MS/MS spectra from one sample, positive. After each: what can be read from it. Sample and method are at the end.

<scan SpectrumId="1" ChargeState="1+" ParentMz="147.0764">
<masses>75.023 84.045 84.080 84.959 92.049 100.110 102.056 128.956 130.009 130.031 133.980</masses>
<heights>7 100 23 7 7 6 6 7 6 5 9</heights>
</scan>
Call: C5H11N2O3+; most likely C5H10N2O3 as [M+H]+. No structure assigned. (p = 0.95). It comes off at 58 s.
Ranked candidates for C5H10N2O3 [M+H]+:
- Glutamine, NC(=O)CCC(N)C(=O)O 30%
- something else 70%
Peaks:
- m/z 84.045 C4H6NO+ (loss of CH5NO2)
- m/z 102.056 C4H8NO2+ (loss of CH3NO)

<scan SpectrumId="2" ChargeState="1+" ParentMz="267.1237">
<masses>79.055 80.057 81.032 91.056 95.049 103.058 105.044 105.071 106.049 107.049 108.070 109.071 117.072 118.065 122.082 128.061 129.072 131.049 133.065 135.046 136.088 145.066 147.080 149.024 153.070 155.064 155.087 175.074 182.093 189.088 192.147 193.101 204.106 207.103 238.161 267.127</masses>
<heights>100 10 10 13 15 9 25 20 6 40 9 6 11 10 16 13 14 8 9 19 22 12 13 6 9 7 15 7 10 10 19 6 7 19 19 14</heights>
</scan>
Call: The ion is C14H19O5+. (p = 0.93). It comes off at 156 s.
Peaks:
- m/z 79.055 C6H7+
- m/z 91.056 C7H7+
- m/z 95.049 C6H7O+
- m/z 105.071 C8H9+
- m/z 107.049 C7H7O+
- m/z 117.072 C9H9+
- m/z 129.072 C10H9+
- m/z 131.049 C9H7O+
- m/z 133.065 C9H9O+
- m/z 135.046 C8H7O2+
- m/z 145.066 C10H9O+
- m/z 149.024 C8H5O3+
- m/z 153.070 C12H9+
- m/z 155.087 C12H11+
- m/z 207.103 C12H15O3+ (loss of C2H4O2)
- m/z 267.127 precursor

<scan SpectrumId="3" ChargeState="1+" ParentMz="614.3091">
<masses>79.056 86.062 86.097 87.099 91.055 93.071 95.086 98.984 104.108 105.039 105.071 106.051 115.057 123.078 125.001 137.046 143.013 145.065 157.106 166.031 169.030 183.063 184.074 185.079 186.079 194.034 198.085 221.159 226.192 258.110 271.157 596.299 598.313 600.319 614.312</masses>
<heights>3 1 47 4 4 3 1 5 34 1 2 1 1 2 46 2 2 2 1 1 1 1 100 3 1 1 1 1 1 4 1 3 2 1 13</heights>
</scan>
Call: The ion is C28H50NNaO10P+. Likely class: Fatty Acyls. Another ion of the same compound would help confirm this. (p = 0.95). It comes off at 173 s.
Peaks:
- m/z 86.097 C5H12N+
- m/z 104.108 C5H14NO+
- m/z 614.312 precursor

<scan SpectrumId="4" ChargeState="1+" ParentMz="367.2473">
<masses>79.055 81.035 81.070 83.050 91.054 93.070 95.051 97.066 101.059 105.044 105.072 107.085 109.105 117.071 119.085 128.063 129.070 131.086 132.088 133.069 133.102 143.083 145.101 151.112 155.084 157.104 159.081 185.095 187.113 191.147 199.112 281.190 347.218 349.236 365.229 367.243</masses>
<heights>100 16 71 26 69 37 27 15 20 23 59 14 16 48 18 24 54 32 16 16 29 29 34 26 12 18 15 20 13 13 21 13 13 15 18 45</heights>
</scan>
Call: Level 3: related to the [M+H-H2O]+ ion of 13,14-dihydro-15-keto Prostaglandin D1, CCCCCC(=O)CCC1C(=O)CC(O)C1CCCCCCC(=O)O, with +CH2O (+30.0106 Da). That gives C21H35O5+. The formula is firmer than the structure. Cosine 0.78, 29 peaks. It comes off at 192 s.
Peaks:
- m/z 79.055 C6H7+
- m/z 81.070 C6H9+
- m/z 83.050 C5H7O+
- m/z 91.054 C7H7+
- m/z 93.070 C7H9+
- m/z 95.051 C6H7O+
- m/z 97.066 C6H9O+
- m/z 117.071 C9H9+
- m/z 119.085 C9H11+
- m/z 129.070 C10H9+
- m/z 131.086 C10H11+
- m/z 133.102 C10H13+
- m/z 145.101 C11H13+
- m/z 151.112 C10H15O+
- m/z 157.104 C12H13+
- m/z 159.081 C11H11O+
- m/z 187.113 C13H15O+
- m/z 199.112 C14H15O+

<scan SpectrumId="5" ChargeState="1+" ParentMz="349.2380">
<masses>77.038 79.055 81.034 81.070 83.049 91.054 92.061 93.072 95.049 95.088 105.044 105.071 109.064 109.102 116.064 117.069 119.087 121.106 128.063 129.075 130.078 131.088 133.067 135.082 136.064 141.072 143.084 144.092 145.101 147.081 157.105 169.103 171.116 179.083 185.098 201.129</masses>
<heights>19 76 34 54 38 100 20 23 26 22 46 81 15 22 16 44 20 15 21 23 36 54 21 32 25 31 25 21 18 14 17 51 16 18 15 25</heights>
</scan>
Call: The ion is C21H33O4+. (p = 1.00). It comes off at 192 s.
Ranked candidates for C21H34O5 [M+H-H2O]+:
- Arbaprostil, CCCCCC(C)(O)C=CC1C(O)CC(=O)C1CC=CCCCC(=O)O 12%
- something else 88%
Peaks:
- m/z 77.038 C6H5+
- m/z 79.055 C6H7+
- m/z 81.034 C5H5O+
- m/z 81.070 C6H9+
- m/z 83.049 C5H7O+
- m/z 91.054 C7H7+
- m/z 95.049 C6H7O+
- m/z 105.071 C8H9+
- m/z 109.102 C8H13+
- m/z 119.087 C9H11+
- m/z 131.088 C10H11+
- m/z 133.067 C9H9O+
- m/z 135.082 C9H11O+
- m/z 141.072 C11H9+
- m/z 145.101 C11H13+
- m/z 147.081 C10H11O+
- m/z 169.103 C13H13+
- m/z 185.098 C13H13O+
- m/z 201.129 C14H17O+

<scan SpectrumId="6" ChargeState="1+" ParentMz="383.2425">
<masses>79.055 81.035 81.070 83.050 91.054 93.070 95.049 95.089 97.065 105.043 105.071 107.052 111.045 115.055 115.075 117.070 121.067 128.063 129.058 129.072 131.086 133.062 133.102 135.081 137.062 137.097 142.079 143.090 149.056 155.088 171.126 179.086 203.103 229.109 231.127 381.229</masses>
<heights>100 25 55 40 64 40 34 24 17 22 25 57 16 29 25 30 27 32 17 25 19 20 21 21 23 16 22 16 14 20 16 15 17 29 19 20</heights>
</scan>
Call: The ion is C21H35O6+. Another ion of the same compound would help confirm this. (p = 0.94). It comes off at 193 s.
Peaks:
- m/z 79.055 C6H7+
- m/z 81.035 C5H5O+
- m/z 81.070 C6H9+
- m/z 83.050 C5H7O+
- m/z 91.054 C7H7+
- m/z 93.070 C7H9+
- m/z 95.049 C6H7O+
- m/z 97.065 C6H9O+
- m/z 105.071 C8H9+
- m/z 111.045 C6H7O2+
- m/z 115.055 C9H7+
- m/z 115.075 C6H11O2+
- m/z 117.070 C9H9+
- m/z 121.067 C8H9O+
- m/z 129.072 C10H9+
- m/z 131.086 C10H11+
- m/z 133.102 C10H13+
- m/z 135.081 C9H11O+
- m/z 137.062 C8H9O2+
- m/z 137.097 C9H13O+
- m/z 179.086 C14H11+
- m/z 229.109 C11H17O5+

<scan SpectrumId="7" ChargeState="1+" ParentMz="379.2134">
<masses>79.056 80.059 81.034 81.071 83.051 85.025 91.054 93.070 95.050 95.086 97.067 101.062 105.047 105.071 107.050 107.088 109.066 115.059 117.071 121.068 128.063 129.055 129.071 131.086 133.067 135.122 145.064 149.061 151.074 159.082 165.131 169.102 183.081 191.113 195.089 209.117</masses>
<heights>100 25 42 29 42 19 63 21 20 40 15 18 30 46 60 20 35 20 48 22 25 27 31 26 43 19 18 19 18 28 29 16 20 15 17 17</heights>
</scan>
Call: C21H31O6+; most likely C21H30O6 as [M+H]+. No structure assigned. (p = 0.84). It comes off at 193 s.
Peaks:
- m/z 79.056 C6H7+
- m/z 81.034 C5H5O+
- m/z 81.071 C6H9+
- m/z 83.051 C5H7O+
- m/z 91.054 C7H7+
- m/z 93.070 C7H9+
- m/z 95.050 C6H7O+
- m/z 95.086 C7H11+
- m/z 97.067 C6H9O+
- m/z 105.071 C8H9+
- m/z 107.050 C7H7O+
- m/z 107.088 C8H11+
- m/z 109.066 C7H9O+
- m/z 117.071 C9H9+
- m/z 129.055 C6H9O3+
- m/z 129.071 C10H9+
- m/z 131.086 C10H11+
- m/z 133.067 C9H9O+
- m/z 149.061 C9H9O2+
- m/z 159.082 C11H11O+
- m/z 169.102 C13H13+
- m/z 183.081 C13H11O+
- m/z 195.089 C7H15O6+
- m/z 209.117 C12H17O3+

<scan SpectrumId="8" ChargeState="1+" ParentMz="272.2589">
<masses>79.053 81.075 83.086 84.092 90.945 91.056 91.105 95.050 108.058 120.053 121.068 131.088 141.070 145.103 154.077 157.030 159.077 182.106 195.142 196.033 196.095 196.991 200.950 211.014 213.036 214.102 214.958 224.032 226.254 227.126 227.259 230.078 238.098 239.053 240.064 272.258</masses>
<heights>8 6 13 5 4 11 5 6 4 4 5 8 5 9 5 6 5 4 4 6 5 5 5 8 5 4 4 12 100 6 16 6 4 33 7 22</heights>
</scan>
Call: The ion is C16H34NO2+. Likely class: Carboxylic acids and derivatives. (p = 0.93). It comes off at 195 s.
Ranked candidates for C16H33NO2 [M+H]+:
- 2-(tridecylamino)propanoic acid, CCCCCCCCCCCCCNC(C)C(=O)O 15%
- something else 85%
Peaks:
- m/z 83.086 C6H11+
- m/z 95.050 C6H7O+
- m/z 226.254 C15H32N+ (loss of CH2O2)
- m/z 272.258 precursor

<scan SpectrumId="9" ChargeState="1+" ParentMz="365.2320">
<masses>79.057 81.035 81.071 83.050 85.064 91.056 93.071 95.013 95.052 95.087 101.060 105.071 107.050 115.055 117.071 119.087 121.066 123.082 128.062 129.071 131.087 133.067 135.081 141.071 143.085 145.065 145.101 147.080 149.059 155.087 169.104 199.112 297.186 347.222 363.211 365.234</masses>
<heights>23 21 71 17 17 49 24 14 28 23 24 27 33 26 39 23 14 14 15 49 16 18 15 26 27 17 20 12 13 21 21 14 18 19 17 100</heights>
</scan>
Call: The ion is C21H33O5+. (p = 0.98). It comes off at 197 s.
Peaks:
- m/z 81.035 C5H5O+
- m/z 81.071 C6H9+
- m/z 83.050 C5H7O+
- m/z 85.064 C5H9O+
- m/z 91.056 C7H7+
- m/z 93.071 C7H9+
- m/z 95.013 C5H3O2+
- m/z 95.087 C7H11+
- m/z 101.060 C5H9O2+
- m/z 105.071 C8H9+
- m/z 107.050 C7H7O+
- m/z 115.055 C9H7+
- m/z 117.071 C9H9+
- m/z 119.087 C9H11+
- m/z 121.066 C8H9O+
- m/z 123.082 C8H11O+
- m/z 129.071 C10H9+
- m/z 131.087 C10H11+
- m/z 133.067 C9H9O+
- m/z 135.081 C9H11O+
- m/z 141.071 C11H9+
- m/z 145.065 C10H9O+
- m/z 145.101 C11H13+
- m/z 155.087 C12H11+
- m/z 169.104 C13H13+
- m/z 199.112 C14H15O+
- m/z 297.186 C20H25O2+ (loss of CH8O3)
- m/z 347.222 C21H31O4+ (loss of H2O)
- m/z 365.234 precursor

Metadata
Species: Mus musculus
Mass spectrometer: maXis
Material: heart tissue
Health: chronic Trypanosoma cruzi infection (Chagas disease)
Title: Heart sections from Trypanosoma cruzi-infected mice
